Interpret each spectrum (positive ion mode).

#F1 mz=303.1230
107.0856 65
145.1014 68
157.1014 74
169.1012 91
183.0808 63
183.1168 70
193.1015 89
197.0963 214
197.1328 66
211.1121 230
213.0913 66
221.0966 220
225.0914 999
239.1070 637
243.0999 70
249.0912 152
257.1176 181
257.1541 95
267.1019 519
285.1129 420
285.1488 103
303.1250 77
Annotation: The ion is C17H19O5+. Eluted at 6.6 min.
Annotated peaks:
107.0856: C8H11+ loss of C9H8O5
145.1014: C11H13+ loss of C6H6O5
157.1014: C12H13+ loss of C5H6O5
169.1012: C13H13+ loss of C4H6O5
183.0808: C13H11O+ loss of C4H8O4
183.1168: C14H15+ loss of C3H4O5
193.1015: C15H13+ loss of C2H6O5
197.0963: C14H13O+ loss of C3H6O4
197.1328: C15H17+ loss of C2H2O5
211.1121: C15H15O+ loss of C2H4O4
213.0913: C14H13O2+ loss of C3H6O3
221.0966: C16H13O+ loss of CH6O4
225.0914: C15H13O2+ loss of C2H6O3
239.1070: C16H15O2+ loss of CH2O2 + H2O
249.0912: C17H13O2+ loss of 3 H2O
257.1176: C16H17O3+ loss of CH2O2
267.1019: C17H15O3+ loss of 2 H2O
285.1129: C17H17O4+ loss of H2O
303.1250: C17H19O5+ precursor

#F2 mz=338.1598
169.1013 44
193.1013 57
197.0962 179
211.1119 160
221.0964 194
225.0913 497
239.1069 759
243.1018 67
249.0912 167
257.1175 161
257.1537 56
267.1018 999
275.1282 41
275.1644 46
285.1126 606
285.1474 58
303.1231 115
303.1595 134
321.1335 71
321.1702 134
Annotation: Likely formula C17H20O6 ([M+NH4]+, ion C17H24NO6+). Eluted at 6.6 min.
Annotated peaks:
169.1013: C13H13+ loss of C4H11NO6
193.1013: C15H13+ loss of C2H11NO6
197.0962: C14H13O+ loss of C3H11NO5
211.1119: C15H15O+ loss of C2H9NO5
221.0964: C16H13O+ loss of CH11NO5
225.0913: C15H13O2+ loss of C2H11NO4
239.1069: C16H15O2+ loss of CH9NO4
243.1018: C15H15O3+ loss of C2H9NO3
249.0912: C17H13O2+ loss of H11NO4
257.1175: C16H17O3+ loss of CH7NO3
267.1018: C17H15O3+ loss of H9NO3
275.1282: C16H19O4+ loss of CH5NO2
285.1126: C17H17O4+ loss of 2 H2O + NH3
303.1231: C17H19O5+ loss of H2O + NH3
321.1335: C17H21O6+ loss of NH3

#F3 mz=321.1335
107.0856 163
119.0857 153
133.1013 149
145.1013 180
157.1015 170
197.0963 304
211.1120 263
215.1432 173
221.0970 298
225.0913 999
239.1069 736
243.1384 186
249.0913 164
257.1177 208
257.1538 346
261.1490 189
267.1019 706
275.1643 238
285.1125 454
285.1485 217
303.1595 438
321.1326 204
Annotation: The ion is C17H21O6+. Eluted at 6.6 min.
Annotated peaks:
107.0856: C8H11+
119.0857: C9H11+
133.1013: C10H13+ loss of C7H8O6
145.1013: C11H13+ loss of C6H8O6
157.1015: C12H13+ loss of C5H8O6
197.0963: C14H13O+ loss of C3H8O5
211.1120: C15H15O+ loss of C2H6O5
215.1432: C15H19O+ loss of C2H2O5
221.0970: C16H13O+ loss of CH8O5
225.0913: C15H13O2+ loss of C2H8O4
239.1069: C16H15O2+ loss of CH6O4
243.1384: C16H19O2+ loss of CH2O4
249.0913: C17H13O2+ loss of H8O4
257.1177: C16H17O3+ loss of CH2O2 + H2O
267.1019: C17H15O3+ loss of 3 H2O
285.1125: C17H17O4+ loss of 2 H2O
321.1326: C17H21O6+ precursor

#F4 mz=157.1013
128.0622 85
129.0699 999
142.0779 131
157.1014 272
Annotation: The ion is C12H13+. Eluted at 6.6 min.
Annotated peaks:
129.0699: C10H9+ loss of C2H4
142.0779: C11H10+•
157.1014: C12H13+ precursor

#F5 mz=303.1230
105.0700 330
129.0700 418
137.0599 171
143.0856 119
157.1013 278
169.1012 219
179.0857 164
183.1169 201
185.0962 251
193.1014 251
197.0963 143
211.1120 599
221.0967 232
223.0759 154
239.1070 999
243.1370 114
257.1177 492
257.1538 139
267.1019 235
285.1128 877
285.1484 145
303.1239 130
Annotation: The ion is C17H19O5+. Eluted at 6.9 min.
Annotated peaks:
105.0700: C8H9+ loss of C9H10O5
129.0700: C10H9+ loss of C7H10O5
137.0599: C8H9O2+ loss of C9H10O3
143.0856: C11H11+ loss of C6H8O5
157.1013: C12H13+ loss of C5H6O5
169.1012: C13H13+ loss of C4H6O5
179.0857: C14H11+ loss of C3H8O5
183.1169: C14H15+ loss of C3H4O5
185.0962: C13H13O+ loss of C4H6O4
193.1014: C15H13+ loss of C2H6O5
197.0963: C14H13O+ loss of C3H6O4
211.1120: C15H15O+ loss of C2H4O4
221.0967: C16H13O+ loss of CH6O4
223.0759: C15H11O2+ loss of C2H8O3
239.1070: C16H15O2+ loss of CH2O2 + H2O
257.1177: C16H17O3+ loss of CH2O2
267.1019: C17H15O3+ loss of 2 H2O
285.1128: C17H17O4+ loss of H2O
303.1239: C17H19O5+ precursor

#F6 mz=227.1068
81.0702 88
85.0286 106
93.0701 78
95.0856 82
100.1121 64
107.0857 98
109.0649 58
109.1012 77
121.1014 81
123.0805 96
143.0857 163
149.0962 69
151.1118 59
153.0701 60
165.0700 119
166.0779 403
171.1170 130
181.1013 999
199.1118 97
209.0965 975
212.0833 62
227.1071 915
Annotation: The ion is C15H15O2+. Eluted at 6.9 min.
Annotated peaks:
81.0702: C6H9+ loss of C9H6O2
85.0286: C4H5O2+ loss of C11H10
93.0701: C7H9+ loss of C8H6O2
95.0856: C7H11+ loss of C8H4O2
107.0857: C8H11+ loss of C7H4O2
109.0649: C7H9O+ loss of C8H6O
123.0805: C8H11O+ loss of C7H4O
143.0857: C11H11+ loss of C4H4O2
153.0701: C12H9+ loss of C3H6O2
165.0700: C13H9+ loss of C2H6O2
166.0779: C13H10+•
171.1170: C13H15+ loss of C2O2
181.1013: C14H13+ loss of CH2O2
199.1118: C14H15O+ loss of CO
209.0965: C15H13O+ loss of H2O
227.1071: C15H15O2+ precursor

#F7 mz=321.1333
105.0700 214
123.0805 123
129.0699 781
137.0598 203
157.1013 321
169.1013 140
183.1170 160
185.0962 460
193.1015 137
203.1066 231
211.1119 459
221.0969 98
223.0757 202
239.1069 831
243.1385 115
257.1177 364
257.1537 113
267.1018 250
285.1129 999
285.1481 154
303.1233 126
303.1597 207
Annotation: The ion is C17H21O6+. Eluted at 7.0 min.
Annotated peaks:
105.0700: C8H9+
123.0805: C8H11O+ loss of C9H10O5
129.0699: C10H9+ loss of C7H12O6
137.0598: C8H9O2+ loss of C9H12O4
157.1013: C12H13+ loss of C5H8O6
169.1013: C13H13+ loss of C4H8O6
183.1170: C14H15+ loss of C3H6O6
185.0962: C13H13O+ loss of C4H8O5
193.1015: C15H13+ loss of C2H8O6
203.1066: C13H15O2+ loss of C4H6O4
211.1119: C15H15O+ loss of C2H6O5
221.0969: C16H13O+ loss of CH8O5
223.0757: C15H11O2+ loss of C2H10O4
239.1069: C16H15O2+ loss of CH6O4
243.1385: C16H19O2+ loss of CH2O4
257.1177: C16H17O3+ loss of CH2O2 + H2O
267.1018: C17H15O3+ loss of 3 H2O
285.1129: C17H17O4+ loss of 2 H2O
303.1233: C17H19O5+ loss of H2O

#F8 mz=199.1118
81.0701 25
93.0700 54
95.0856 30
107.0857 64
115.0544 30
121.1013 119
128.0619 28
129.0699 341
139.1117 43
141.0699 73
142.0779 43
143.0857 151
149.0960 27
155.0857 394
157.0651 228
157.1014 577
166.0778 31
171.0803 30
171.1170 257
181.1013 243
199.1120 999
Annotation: The ion is C14H15O+. Eluted at 7.3 min.
Annotated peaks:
81.0701: C6H9+ loss of C8H6O
93.0700: C7H9+ loss of C7H6O
95.0856: C7H11+ loss of C7H4O
107.0857: C8H11+ loss of C6H4O
115.0544: C9H7+ loss of C5H8O
129.0699: C10H9+ loss of C4H6O
141.0699: C11H9+ loss of C3H6O
143.0857: C11H11+ loss of C3H4O
149.0960: C10H13O+ loss of C4H2
155.0857: C12H11+ loss of C2H4O
157.0651: C11H9O+ loss of C3H6
157.1014: C12H13+ loss of C2H2O
171.0803: C12H11O+ loss of C2H4
171.1170: C13H15+ loss of CO
181.1013: C14H13+ loss of H2O
199.1120: C14H15O+ precursor

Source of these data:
Source given for the study: environmental samples
Mass spectrometer: Q Exactive
Study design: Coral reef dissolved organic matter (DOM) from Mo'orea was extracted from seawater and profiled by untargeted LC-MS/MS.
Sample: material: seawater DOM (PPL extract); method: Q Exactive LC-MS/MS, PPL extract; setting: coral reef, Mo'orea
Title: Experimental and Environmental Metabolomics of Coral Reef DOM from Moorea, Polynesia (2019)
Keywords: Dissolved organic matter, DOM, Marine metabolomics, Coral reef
